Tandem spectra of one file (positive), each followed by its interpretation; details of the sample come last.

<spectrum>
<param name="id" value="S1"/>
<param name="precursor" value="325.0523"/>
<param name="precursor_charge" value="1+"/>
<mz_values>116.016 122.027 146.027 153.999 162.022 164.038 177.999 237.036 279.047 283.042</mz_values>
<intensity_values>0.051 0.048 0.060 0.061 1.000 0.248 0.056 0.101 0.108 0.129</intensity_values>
<assignment>"C4H6NOS+" "C3H8NO2S+" "C5H8NO2S+" "C3H8NO2S2+" "C5H8NO3S+" "C5H10NO3S+" "C5H8NO2S2+" "C7H13N2O3S2+" "C9H15N2O4S2+" "C8H15N2O5S2+"</assignment>
</spectrum>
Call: C10H16N2O6S2, seen as [M+H]+. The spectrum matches N,N'-Diacetyl-L-cystine, CC(=O)NC(CSSCC(NC(C)=O)C(=O)O)C(=O)O (MSI level 2). Belongs to Organic acids and derivatives / Carboxylic acids and derivatives. Retention time: 0.7 min.

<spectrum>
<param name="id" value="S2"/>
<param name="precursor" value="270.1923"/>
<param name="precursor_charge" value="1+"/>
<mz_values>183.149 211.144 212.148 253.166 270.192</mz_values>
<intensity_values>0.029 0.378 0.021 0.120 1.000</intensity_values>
<assignment>"C10H19N2O+" "C11H19N2O2+" "" "C12H21N4O2+" "C12H24N5O2+ (precursor)"</assignment>
</spectrum>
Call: Likely formula C12H23N5O2 ([M+H]+, ion C12H24N5O2+). Class: Carboxylic acids and derivatives. Confidence 0.99. Retention time: 0.7 min.
Ranked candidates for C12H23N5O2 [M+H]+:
- cyclo(L-Leu-Arg), CC(C)CC1NC(=O)C(CCCNC(=N)N)NC1=O 0.43
- CCC(C)C1NC(=O)C(CCCNC(=N)N)NC1=O (in silico) 0.04
- other 0.53

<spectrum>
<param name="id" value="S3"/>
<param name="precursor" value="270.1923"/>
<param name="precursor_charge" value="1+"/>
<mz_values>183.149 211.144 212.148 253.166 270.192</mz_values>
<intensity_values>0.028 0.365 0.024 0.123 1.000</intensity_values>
<assignment>"C10H19N2O+" "C11H19N2O2+" "" "C12H21N4O2+" "C12H24N5O2+ (precursor)"</assignment>
</spectrum>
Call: Likely formula C12H23N5O2 ([M+H]+, ion C12H24N5O2+). Class: Carboxylic acids and derivatives. Confidence 0.99. Retention time: 0.8 min.
Ranked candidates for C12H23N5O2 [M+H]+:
- cyclo(L-Leu-Arg), CC(C)CC1NC(=O)C(CCCNC(=N)N)NC1=O 0.43
- CCC(C)C1NC(=O)C(CCCNC(=N)N)NC1=O (in silico) 0.04
- other 0.53

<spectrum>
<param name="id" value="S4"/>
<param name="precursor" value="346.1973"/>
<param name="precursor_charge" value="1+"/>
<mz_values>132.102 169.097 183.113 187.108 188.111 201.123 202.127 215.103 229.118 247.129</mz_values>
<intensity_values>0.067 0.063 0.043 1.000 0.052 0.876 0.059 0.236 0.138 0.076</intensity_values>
<assignment>"C6H14NO2+" "C8H13N2O2+" "C9H15N2O2+" "C8H15N2O3+" "" "C9H17N2O3+" "" "C9H15N2O4+" "C10H17N2O4+" "C10H19N2O5+"</assignment>
</spectrum>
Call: Likely formula C15H27N3O6 ([M+H]+, ion C15H28N3O6+). Class: Polypeptides. Confidence 0.99. Retention time: 2.1 min.
Ranked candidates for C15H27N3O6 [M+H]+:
- Asp-Val-Ile, CCC(C)C(NC(=O)C(NC(=O)C(N)CC(=O)O)C(C)C)C(=O)O 0.04
- Asp-Val-Leu, CC(C)CC(NC(=O)C(NC(=O)C(N)CC(=O)O)C(C)C)C(=O)O 0.04
- Val-Asp-Ile, CCC(C)C(NC(=O)C(CC(=O)O)NC(=O)C(N)C(C)C)C(=O)O 0.04
- other 0.88

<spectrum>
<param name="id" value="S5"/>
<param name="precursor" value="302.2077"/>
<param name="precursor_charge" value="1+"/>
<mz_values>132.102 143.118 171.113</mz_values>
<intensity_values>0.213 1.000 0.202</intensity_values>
<assignment>"C6H14NO2+" "C7H15N2O+" "C8H15N2O2+"</assignment>
</spectrum>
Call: Likely formula C14H27N3O4 ([M+H]+, ion C14H28N3O4+). Class: Polypeptides. Confidence 0.96. Retention time: 2.6 min.
Ranked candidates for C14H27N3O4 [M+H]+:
- Val-Ala-Ile, CCC(C)C(NC(=O)C(C)NC(=O)C(N)C(C)C)C(=O)O 0.12
- Val-Ala-Leu, CC(C)CC(NC(=O)C(C)NC(=O)C(N)C(C)C)C(=O)O 0.09
- other 0.79

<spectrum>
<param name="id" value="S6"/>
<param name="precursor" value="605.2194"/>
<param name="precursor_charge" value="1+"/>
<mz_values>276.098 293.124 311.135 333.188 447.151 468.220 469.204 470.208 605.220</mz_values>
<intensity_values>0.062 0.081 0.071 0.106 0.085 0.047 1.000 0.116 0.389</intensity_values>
<assignment>"C13H14N3O4+" "" "" "C12H25N6O5+" "C20H23N4O8+" "" "" "" "C26H33N6O11+ (precursor)"</assignment>
</spectrum>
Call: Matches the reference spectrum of Mirubactin. Formula C26H32N6O11, ion [M+H]+, structure N=C(N)NCCCC(NC(=O)c1cccc(O)c1O)C(=O)NC(CCCN(C=O)OC(=O)c1cccc(O)c1O)C(=O)O. (Organic acids and derivatives / Carboxylic acids and derivatives). Retention time: 2.7 min.

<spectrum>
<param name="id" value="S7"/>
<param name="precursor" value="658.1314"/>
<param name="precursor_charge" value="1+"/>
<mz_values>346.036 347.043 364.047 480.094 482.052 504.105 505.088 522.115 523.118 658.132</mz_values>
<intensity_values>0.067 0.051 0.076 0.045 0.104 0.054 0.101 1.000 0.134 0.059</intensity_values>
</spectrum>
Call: Unknown. Retention time: 2.7 min.

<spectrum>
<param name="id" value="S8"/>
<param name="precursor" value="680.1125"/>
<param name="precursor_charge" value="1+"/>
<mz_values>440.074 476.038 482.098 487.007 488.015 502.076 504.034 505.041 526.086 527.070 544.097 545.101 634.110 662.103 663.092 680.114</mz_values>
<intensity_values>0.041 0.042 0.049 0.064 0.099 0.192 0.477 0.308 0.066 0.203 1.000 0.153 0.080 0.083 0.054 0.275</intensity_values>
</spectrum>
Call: Unassigned. Retention time: 2.7 min.

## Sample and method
Species: Streptomyces sp.
MS platform: Q Exactive
Study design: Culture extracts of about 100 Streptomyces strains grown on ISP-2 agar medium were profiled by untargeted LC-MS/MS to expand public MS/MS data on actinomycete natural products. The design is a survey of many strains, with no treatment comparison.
Sample: method: C18 reversed phase, positive mode DDA, Q Exactive; extract: methanol; time: 14 days; material: culture extract; medium: ISP-2 agar
Study: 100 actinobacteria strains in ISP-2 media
